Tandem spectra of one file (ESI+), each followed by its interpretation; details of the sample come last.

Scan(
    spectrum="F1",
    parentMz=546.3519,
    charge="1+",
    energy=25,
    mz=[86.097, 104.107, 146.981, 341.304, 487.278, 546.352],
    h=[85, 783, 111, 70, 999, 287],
    ion=["C5H12N+", "C5H14NO+", "C2H5NaO4P+", "C21H41O3+", "C23H45NaO7P+", "C26H54NNaO7P+ precursor"]
)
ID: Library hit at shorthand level: LPC 18:0 | C26H54NO7P | [M+Na]+. (lysophosphatidylcholine). It comes off at 194 s.

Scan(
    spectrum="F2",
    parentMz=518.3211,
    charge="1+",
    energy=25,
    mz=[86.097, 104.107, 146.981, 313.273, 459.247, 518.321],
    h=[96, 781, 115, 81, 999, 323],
    ion=["C5H12N+", "C5H14NO+", "C2H5NaO4P+", "C19H37O3+", "C21H41NaO7P+", "C24H50NNaO7P+ precursor"]
)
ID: LPC 16:0, C24H50NO7P, [M+Na]+ (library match). It comes off at 193 s.

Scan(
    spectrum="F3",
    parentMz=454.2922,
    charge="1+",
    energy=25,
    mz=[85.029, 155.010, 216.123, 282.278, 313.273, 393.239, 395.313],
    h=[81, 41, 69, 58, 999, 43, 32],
    ion=["C4H5O2+", "C3H8O5P+", "C10H18NO4+", "C18H36NO+", "", "", ""]
)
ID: LPE 16:0, C21H44NO7P, [M+H]+; lysophosphatidylethanolamine by its class-specific fragments. It comes off at 197 s.

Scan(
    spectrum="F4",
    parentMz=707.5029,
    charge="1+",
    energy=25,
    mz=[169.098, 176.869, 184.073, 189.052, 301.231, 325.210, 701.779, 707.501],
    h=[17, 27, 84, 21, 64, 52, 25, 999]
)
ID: Unassigned. It comes off at 196 s.

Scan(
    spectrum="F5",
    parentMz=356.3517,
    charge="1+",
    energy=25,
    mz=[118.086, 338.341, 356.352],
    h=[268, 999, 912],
    ion=["C5H12NO2+", "C22H44NO+", "C22H46NO2+ precursor"]
)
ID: Ion formula C22H46NO2+; adduct and structure open. Confidence 0.97. It comes off at 196 s.

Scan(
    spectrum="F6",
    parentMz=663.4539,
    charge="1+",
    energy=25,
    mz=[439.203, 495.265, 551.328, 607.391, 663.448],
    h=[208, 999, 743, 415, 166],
    ion=["C26H32O4P+", "C30H40O4P+", "C34H48O4P+", "C38H56O4P+", "C42H64O4P+ precursor"]
)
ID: Level 2: Tris(2,4-di-tert-butylphenyl)phosphate | C42H63O4P | [M+H]+ | CC(C)(C)c1ccc(OP(=O)(Oc2ccc(C(C)(C)C)cc2C(C)(C)C)Oc2ccc(C(C)(C)C)cc2C(C)(C)C)c(C(C)(C)C)c1. Compound class: Organic phosphoric acids and derivatives. It comes off at 195 s.

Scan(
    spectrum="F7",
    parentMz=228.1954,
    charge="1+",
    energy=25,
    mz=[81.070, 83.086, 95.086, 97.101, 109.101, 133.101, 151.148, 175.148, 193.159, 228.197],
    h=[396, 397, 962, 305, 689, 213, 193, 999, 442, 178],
    ion=["C6H9+", "C6H11+", "C7H11+", "C7H13+", "C8H13+", "C10H13+", "C11H19+", "C13H19+", "C13H21O+", "C13H26NO2+ precursor"]
)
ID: Ion formula C13H26NO2+; adduct and structure open. Likely class: Fatty Acyls. Confidence 1.00. It comes off at 194 s.

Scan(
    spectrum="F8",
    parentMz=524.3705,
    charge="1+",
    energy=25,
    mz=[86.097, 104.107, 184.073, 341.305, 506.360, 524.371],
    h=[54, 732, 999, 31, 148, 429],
    ion=["C5H12N+", "C5H14NO+", "C5H15NO4P+", "", "C26H53NO6P+", "C26H55NO7P+ precursor"]
)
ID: [M+H]+ of LPC 18:0, C26H54NO7P (rule-based lipid annotation). The spectrum gives chain length, not branching or attachment site. It comes off at 197 s.

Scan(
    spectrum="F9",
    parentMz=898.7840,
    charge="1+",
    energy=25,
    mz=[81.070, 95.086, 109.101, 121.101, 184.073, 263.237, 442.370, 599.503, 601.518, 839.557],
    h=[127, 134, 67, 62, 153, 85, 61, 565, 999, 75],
    ion=["C6H9+", "C7H11+", "C8H13+", "C9H13+", "", "C18H31O+", "C29H48NO2+", "C39H67O4+", "C39H69O4+", ""]
)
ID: triacylglycerol; TG 54:5; C57H100O6; [M+NH4]+. Only the total of carbons and double bonds is known. It comes off at 196 s.

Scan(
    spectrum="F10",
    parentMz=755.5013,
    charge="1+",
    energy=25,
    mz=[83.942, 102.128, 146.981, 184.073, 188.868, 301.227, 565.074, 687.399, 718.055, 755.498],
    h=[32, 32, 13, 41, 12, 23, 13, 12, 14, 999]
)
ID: No annotation. It comes off at 195 s.

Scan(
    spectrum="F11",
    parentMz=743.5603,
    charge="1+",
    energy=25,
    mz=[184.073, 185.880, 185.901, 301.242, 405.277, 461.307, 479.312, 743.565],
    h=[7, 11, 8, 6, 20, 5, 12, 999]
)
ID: Unassigned. It comes off at 193 s.

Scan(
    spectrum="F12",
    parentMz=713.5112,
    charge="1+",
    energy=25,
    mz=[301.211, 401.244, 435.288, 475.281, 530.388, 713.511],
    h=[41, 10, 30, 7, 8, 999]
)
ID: Unknown. It comes off at 197 s.

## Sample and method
Organism or sample type: Mus musculus
Instrument: Thermo Q Exactive Plus Orbitrap
Time: 3 h NAC
Material: liver
Treatment: 24 h fasting then N-acetylcysteine
Method: positive mode, reversed phase C18
Genotype: wild type
This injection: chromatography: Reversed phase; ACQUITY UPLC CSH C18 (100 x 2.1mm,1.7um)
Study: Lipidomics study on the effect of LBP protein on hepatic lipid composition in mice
